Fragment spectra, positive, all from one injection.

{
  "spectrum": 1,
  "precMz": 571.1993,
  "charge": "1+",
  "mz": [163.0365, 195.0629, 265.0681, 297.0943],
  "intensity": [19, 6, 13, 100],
  "label": ["C7H8NaO3+", "C8H12NaO4+", "C11H14NaO6+", "C12H18NaO7+"]
}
Ion formula C24H36NaO14+; adduct and structure open. (p = 0.93). RT 163 s.

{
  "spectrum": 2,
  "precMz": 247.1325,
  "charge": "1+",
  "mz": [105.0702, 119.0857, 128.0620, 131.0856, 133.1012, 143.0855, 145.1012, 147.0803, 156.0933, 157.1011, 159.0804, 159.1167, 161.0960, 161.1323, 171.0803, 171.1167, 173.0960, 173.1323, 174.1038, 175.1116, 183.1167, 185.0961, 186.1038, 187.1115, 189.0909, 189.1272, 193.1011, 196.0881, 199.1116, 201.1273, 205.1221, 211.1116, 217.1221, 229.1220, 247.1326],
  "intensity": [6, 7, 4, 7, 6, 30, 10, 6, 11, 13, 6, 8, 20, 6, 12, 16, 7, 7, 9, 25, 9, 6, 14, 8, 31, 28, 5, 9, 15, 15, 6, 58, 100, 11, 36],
  "label": ["C8H9+", "C9H11+", "", "C10H11+", "C10H13+", "C11H11+", "C11H13+", "C10H11O+", "C12H12+•", "C12H13+ (loss of C3H6O3)", "C11H11O+ (loss of C4H8O2)", "", "C11H13O+ (loss of C4H6O2)", "C12H17+ (loss of C3H2O3)", "C12H11O+ (loss of C3H8O2)", "C13H15+ (loss of C2H4O3)", "C12H13O+ (loss of C3H6O2)", "C13H17+ (loss of C2H2O3)", "", "C12H15O+ (loss of C3H4O2)", "C14H15+ (loss of CH2O2 + H2O)", "", "", "", "C12H13O2+ (loss of C3H6O)", "C13H17O+ (loss of C2H2O2)", "", "", "C14H15O+ (loss of CH4O2)", "C14H17O+ (loss of CH2O2)", "", "C15H15O+ (loss of 2 H2O)", "C14H17O2+ (loss of CH2O)", "C15H17O2+ (loss of H2O)", "C15H19O3+ (precursor)"]
}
Level 3: related to the [M+H]+ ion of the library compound, CC1C(=O)OC2C1CCC1(C)C(=O)C(=O)C(O)C(C)C21, with -H2O2 (-34.0055 Da). So [M+H]+ of C15H18O3. The scaffold is a hypothesis. RT 160 s.

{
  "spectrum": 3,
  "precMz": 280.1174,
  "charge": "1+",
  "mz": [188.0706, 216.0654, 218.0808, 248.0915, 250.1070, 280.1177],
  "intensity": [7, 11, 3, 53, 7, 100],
  "label": ["C11H10NO2+ (loss of C3H8O3)", "C12H10NO3+ (loss of C2H8O2)", "C12H12NO3+ (loss of C2H6O2)", "C13H14NO4+ (loss of CH4O)", "C13H16NO4+ (loss of CH2O)", "C14H18NO5+ (precursor)"]
}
Tentative composition C14H18NO5+. (p = 0.88). RT 151 s.

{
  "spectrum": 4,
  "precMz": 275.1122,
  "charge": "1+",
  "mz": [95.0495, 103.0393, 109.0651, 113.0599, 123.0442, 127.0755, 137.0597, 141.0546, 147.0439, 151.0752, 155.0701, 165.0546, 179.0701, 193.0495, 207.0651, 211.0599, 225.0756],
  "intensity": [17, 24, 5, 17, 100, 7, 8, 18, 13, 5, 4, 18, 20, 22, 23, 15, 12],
  "label": ["C6H7O+", "C4H7O3+", "C7H9O+", "C6H9O2+", "C7H7O2+", "C7H11O2+", "C8H9O2+", "C7H9O3+", "C9H7O2+", "C9H11O2+", "C8H11O3+", "C9H9O3+", "C10H11O3+ (loss of C2H8O4)", "C10H9O4+ (loss of C2H10O3)", "C11H11O4+ (loss of CH8O3)", "C10H11O5+ (loss of C2H8O2)", "C11H13O5+ (loss of CH6O2)"]
}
Likely formula C12H18O7 ([M+H]+, ion C12H19O7+). (p = 0.98). RT 152 s.

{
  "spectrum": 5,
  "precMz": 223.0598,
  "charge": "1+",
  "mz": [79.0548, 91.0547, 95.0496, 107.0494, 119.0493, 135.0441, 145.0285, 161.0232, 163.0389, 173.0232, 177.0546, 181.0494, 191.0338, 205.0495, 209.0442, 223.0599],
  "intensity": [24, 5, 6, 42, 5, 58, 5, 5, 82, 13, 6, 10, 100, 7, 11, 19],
  "label": ["C6H7+", "C7H7+", "C6H7O+", "C7H7O+", "C8H7O+", "C8H7O2+ (loss of C3H4O3)", "C9H5O2+ (loss of C2H6O3)", "C9H5O3+ (loss of C2H6O2)", "C9H7O3+ (loss of C2H4O2)", "", "C10H9O3+ (loss of CH2O2)", "C9H9O4+ (loss of C2H2O)", "C10H7O4+ (loss of CH4O)", "C11H9O4+ (loss of H2O)", "C10H9O5+ (loss of CH2)", "C11H11O5+ (precursor)"]
}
Level 3: related to the [M+H-H2O]+ ion of Genipin, COC(=O)C1=COC(O)C2C(CO)=CCC12, with +O -H2 (+13.9793 Da). That gives C11H11O5+. Probably CH2 oxidized to a carbonyl; the site is not known. The scaffold is a hypothesis. RT 166 s.

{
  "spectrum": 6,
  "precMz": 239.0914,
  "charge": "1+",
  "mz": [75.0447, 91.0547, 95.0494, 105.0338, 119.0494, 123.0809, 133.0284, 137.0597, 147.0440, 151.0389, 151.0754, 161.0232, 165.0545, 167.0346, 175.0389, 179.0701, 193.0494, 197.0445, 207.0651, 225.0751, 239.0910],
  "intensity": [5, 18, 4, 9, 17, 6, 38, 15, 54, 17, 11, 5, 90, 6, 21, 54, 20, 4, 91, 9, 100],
  "label": ["C3H7O2+", "C7H7+", "C6H7O+", "C7H5O+", "C8H7O+", "C8H11O+", "C8H5O2+", "C8H9O2+", "C9H7O2+ (loss of C3H8O3)", "C8H7O3+ (loss of C4H8O2)", "C9H11O2+ (loss of C3H4O3)", "C9H5O3+ (loss of C3H10O2)", "C9H9O3+ (loss of C3H6O2)", "C8H7O4+ (loss of C4H8O)", "C10H7O3+ (loss of C2H8O2)", "C10H11O3+ (loss of C2H4O2)", "C10H9O4+ (loss of C2H6O)", "C9H9O5+ (loss of C3H6)", "C11H11O4+ (loss of CH4O)", "C11H13O5+ (loss of CH2)", "C12H15O5+ (precursor)"]
}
Ion formula C12H15O5+; adduct and structure open. (p = 1.00). RT 166 s.

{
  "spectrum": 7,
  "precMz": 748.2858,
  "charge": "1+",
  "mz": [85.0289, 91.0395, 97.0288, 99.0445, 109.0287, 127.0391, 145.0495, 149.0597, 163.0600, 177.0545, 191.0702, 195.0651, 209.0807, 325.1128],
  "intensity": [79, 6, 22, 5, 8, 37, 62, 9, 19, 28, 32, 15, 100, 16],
  "label": ["C4H5O2+", "C3H7O3+", "C5H5O2+", "C5H7O2+", "C6H5O2+", "C6H7O3+", "C6H9O4+", "C9H9O2+", "C6H11O5+", "C10H9O3+", "C11H11O3+", "C10H11O4+", "C11H13O4+", "C12H21O10+"]
}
Likely formula C29H46O21 ([M+NH4]+, ion C29H50NO21+). Likely class: Prenol lipids. (p = 0.99). RT 160 s.
Possible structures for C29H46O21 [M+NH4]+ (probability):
- COC(=O)C1=COC(OC2OC(COC3OC(CO)C(O)C(O)C3O)C(O)C(O)C2OC2OC(CO)C(O)C(O)C2O)C2C1C(O)CC2(C)O (in silico): 0.06
- COC(=O)C1=COC(OC2OC(COC3OC(COC4OC(CO)C(O)C(O)C4O)C(O)C(O)C3O)C(O)C(O)C2O)C2C1C(O)CC2(C)O (in silico): 0.04
- COC(=O)C1=COC(OC2OC(COC3OC(CO)C(O)C(O)C3OC3OC(CO)C(O)C(O)C3O)C(O)C(O)C2O)C2C1C(O)CC2(C)O (in silico): 0.03
- other: 0.87

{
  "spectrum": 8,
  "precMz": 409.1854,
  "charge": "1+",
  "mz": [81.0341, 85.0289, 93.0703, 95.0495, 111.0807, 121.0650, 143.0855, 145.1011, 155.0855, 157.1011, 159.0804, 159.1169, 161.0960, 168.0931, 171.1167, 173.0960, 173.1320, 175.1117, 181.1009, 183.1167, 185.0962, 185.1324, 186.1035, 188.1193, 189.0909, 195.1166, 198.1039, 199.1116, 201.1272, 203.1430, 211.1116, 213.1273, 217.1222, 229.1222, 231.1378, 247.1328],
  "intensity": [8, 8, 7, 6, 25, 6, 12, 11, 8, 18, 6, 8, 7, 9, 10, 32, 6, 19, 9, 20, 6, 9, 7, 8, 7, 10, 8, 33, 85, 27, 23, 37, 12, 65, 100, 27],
  "label": ["C5H5O+", "C4H5O2+", "C7H9+", "C6H7O+", "C7H11O+", "C8H9O+", "C11H11+", "C11H13+", "C12H11+", "C12H13+", "C11H11O+", "C12H15+", "C11H13O+", "", "C13H15+", "C12H13O+", "C13H17+", "C12H15O+", "C14H13+", "C14H15+", "C13H13O+", "C14H17+", "", "", "C12H13O2+", "C15H15+", "", "C14H15O+", "C14H17O+", "C14H19O+", "C15H15O+", "C15H17O+", "C14H17O2+", "C15H17O2+", "C15H19O2+", "C15H19O3+"]
}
Ion formula C21H29O8+; adduct and structure open. (p = 0.98). RT 161 s.
Possible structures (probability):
- CC1=C(COC2OC(CO)C(O)C(O)C2O)C2=C(C)C3(CC3)C(C)(O)C(=O)C2=C1 as [M+H]+ (in silico): 0.07
- Cc1c(CCOC2OC(CO)C(O)C(O)C2O)c(CO)cc2c1C(=O)C(C)(C)C2O as [M+H-H2O]+: 0.05
- CC1=C(COC2COC(O)(CO)C(O)C2O)C2=C(C)C3(CC3)C(C)(O)C(=O)C2=C1 as [M+H]+: 0.03
- other: 0.85

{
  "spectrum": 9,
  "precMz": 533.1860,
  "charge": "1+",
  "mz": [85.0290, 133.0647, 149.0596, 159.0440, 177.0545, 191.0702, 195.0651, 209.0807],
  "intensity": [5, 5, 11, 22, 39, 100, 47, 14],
  "label": ["C4H5O2+", "C9H9O+", "C9H9O2+", "C10H7O2+", "C10H9O3+", "C11H11O3+", "C10H11O4+", "C11H13O4+"]
}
Ion formula C23H33O14+; adduct and structure open. Likely class: Prenol lipids. (p = 1.00). RT 166 s.

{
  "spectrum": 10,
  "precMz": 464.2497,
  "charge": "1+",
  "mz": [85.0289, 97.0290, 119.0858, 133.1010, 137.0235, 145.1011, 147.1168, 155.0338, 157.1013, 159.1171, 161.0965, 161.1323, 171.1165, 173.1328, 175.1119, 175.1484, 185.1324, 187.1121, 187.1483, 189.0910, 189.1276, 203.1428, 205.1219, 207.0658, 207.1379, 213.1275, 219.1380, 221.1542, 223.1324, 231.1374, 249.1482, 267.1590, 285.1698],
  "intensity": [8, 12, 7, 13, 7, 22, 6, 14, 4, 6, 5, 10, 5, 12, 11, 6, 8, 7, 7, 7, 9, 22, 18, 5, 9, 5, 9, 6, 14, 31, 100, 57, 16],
  "label": ["C4H5O2+", "C5H5O2+", "C9H11+", "C10H13+", "C7H5O3+", "C11H13+", "C11H15+", "C7H7O4+", "C12H13+", "C12H15+", "C11H13O+", "C12H17+", "C13H15+", "C13H17+", "C12H15O+", "C13H19+", "C14H17+", "C13H15O+", "C14H19+", "C12H13O2+", "C13H17O+", "C14H19O+", "C13H17O2+", "C11H11O4+", "C13H19O2+", "C15H17O+", "C14H19O2+", "C14H21O2+", "C13H19O3+", "C15H19O2+", "C15H21O3+", "C15H23O4+", "C15H25O5+"]
}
Likely formula C21H34O10 ([M+NH4]+, ion C21H38NO10+). (p = 0.99). RT 158 s.
Possible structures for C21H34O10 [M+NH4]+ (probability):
- CC(=O)C1CC(C(C)(C)OC2OC(CO)C(O)C(O)C2O)CCC2(CO)OC(=O)CC12: 0.10
- other: 0.90

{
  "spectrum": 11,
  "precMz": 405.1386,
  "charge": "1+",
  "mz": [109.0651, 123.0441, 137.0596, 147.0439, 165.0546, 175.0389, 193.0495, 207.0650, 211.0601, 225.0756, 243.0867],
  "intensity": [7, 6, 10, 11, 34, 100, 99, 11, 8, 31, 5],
  "label": ["C7H9O+", "C7H7O2+", "C8H9O2+", "C9H7O2+", "C9H9O3+", "C10H7O3+", "C10H9O4+", "C11H11O4+", "C10H11O5+", "C11H13O5+", "C11H15O6+"]
}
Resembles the [M+H]+ spectrum of 6beta-hydroxyloganin (COC(=O)C1=COC(OC2OC(CO)C(O)C(O)C2O)C2C(C)C(O)C(O)C12, m/z 407.1548); the precursor differs by -H2. Likely C17H24O11, observed as [M+H]+. The scaffold is a hypothesis. RT 157 s.

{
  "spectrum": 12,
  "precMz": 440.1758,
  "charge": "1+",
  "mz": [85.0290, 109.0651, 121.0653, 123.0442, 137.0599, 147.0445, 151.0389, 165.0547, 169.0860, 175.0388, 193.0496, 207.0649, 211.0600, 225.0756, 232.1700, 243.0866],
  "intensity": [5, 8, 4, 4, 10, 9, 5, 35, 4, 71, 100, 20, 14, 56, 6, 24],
  "label": ["C4H5O2+", "C7H9O+", "C8H9O+", "C7H7O2+", "C8H9O2+", "C9H7O2+", "C8H7O3+", "C9H9O3+", "C9H13O3+", "C10H7O3+", "C10H9O4+", "C11H11O4+", "C10H11O5+", "C11H13O5+", "C15H22NO+", "C11H15O6+"]
}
Likely formula C17H26O12 ([M+NH4]+, ion C17H30NO12+). Likely class: Prenol lipids. (p = 1.00). RT 158 s.
Possible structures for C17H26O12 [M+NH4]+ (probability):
- Lamiide, COC(=O)C1=COC(OC2OC(CO)C(O)C(O)C2O)C2C1(O)CC(O)C2(C)O: 0.15
- COC(=O)C1=COC(OC2OC(CO)C(O)C(O)C2O)C2C(C)(O)CC(O)C12O: 0.05
- COC(=O)C1=COC(OC2OC(CO)C(O)C(O)C2O)C2C(C)C(O)C(O)C12O: 0.03
- other: 0.77

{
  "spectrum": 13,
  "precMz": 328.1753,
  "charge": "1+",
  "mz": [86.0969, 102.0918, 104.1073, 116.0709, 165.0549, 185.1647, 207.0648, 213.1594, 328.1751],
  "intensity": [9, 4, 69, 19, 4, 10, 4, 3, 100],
  "label": ["C5H12N+", "C5H12NO+", "C5H14NO+", "C5H10NO2+", "C9H9O3+", "", "", "", "C16H26NO6+ (precursor)"]
}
Tentative composition C16H26NO6+. This ion alone may not settle the call. (p = 0.57). RT 157 s.

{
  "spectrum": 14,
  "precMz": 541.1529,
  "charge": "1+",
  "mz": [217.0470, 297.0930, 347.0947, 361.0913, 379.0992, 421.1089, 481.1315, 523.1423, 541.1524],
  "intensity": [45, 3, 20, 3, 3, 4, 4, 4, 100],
  "label": ["C10H10NaO4+", "", "C12H20NaO10+", "", "C16H20NaO9+", "", "C20H26NaO12+ (loss of C2H4O2)", "C22H28NaO13+ (loss of H2O)", "C22H30NaO14+ (precursor)"]
}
Likely formula C22H30O14 ([M+Na]+, ion C22H30NaO14+). (p = 0.98). RT 156 s.

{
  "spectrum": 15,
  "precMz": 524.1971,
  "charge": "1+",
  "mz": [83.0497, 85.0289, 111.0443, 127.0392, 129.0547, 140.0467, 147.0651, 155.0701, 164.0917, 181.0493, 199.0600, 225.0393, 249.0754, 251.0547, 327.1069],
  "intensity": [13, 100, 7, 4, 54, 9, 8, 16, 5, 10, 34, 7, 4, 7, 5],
  "label": ["C5H7O+", "C4H5O2+", "C6H7O2+", "C6H7O3+", "C6H9O3+", "", "C6H11O4+", "C8H11O3+", "C6H14NO4+", "C9H9O4+", "C9H11O5+", "C10H9O6+", "C13H13O5+", "C12H11O6+", "C15H19O8+"]
}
Likely formula C21H30O14 ([M+NH4]+, ion C21H34NO14+). Likely class: Tannins. (p = 1.00). RT 153 s.

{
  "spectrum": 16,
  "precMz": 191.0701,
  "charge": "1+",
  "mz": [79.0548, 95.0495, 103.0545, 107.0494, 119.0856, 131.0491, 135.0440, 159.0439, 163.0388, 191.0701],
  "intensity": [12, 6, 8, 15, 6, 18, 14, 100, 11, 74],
  "label": ["", "", "C8H7+ (loss of C3H4O3)", "", "C9H11+ (loss of C2O3)", "C9H7O+ (loss of C2H4O2)", "C8H7O2+ (loss of C3H4O)", "C10H7O2+ (loss of CH4O)", "C9H7O3+ (loss of C2H4)", "C11H11O3+ (precursor)"]
}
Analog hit: IsoFerulic acid | COc1ccc(C=CC(=O)O)cc1O | [M+H-H2O]+ | delta +14.0157 | +CH2. Ion formula C11H11O3+. The scaffold is a hypothesis. RT 165 s.

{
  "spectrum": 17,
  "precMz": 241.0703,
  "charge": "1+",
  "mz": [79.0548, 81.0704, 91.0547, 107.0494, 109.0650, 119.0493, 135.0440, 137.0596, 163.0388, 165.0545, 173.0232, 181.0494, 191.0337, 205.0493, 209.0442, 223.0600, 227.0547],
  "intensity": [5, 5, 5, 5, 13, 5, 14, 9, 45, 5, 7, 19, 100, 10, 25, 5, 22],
  "label": ["C6H7+", "C6H9+", "C7H7+", "C7H7O+", "C7H9O+", "C8H7O+", "C8H7O2+", "C8H9O2+", "C9H7O3+ (loss of C2H6O3)", "C9H9O3+ (loss of C2H4O3)", "", "C9H9O4+ (loss of C2H4O2)", "C10H7O4+ (loss of CH6O2)", "C11H9O4+ (loss of 2 H2O)", "C10H9O5+ (loss of CH4O)", "C11H11O5+ (loss of H2O)", "C10H11O6+ (loss of CH2)"]
}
Likely formula C11H12O6 ([M+H]+, ion C11H13O6+). (p = 0.94). RT 162 s.

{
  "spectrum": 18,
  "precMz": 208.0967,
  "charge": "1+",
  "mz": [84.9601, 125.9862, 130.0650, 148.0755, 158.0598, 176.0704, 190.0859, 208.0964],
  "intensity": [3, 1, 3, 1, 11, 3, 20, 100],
  "label": ["", "", "C9H8N+ (loss of C2H6O3)", "C9H10NO+ (loss of C2H4O2)", "C10H8NO+ (loss of CH6O2)", "C10H10NO2+ (loss of CH4O)", "C11H12NO2+ (loss of H2O)", "C11H14NO3+ (precursor)"]
}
Ion formula C11H14NO3+; adduct and structure open. (p = 1.00). RT 164 s.

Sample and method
Source: Stachytarpheta cayennensis
Mass spectrometer: Q Exactive
Material: plant
Method: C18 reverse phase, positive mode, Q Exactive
Latitude and longitude as deposited: 21.62 N, 158.02 W
Extract: methanol-water (4:1)
Title: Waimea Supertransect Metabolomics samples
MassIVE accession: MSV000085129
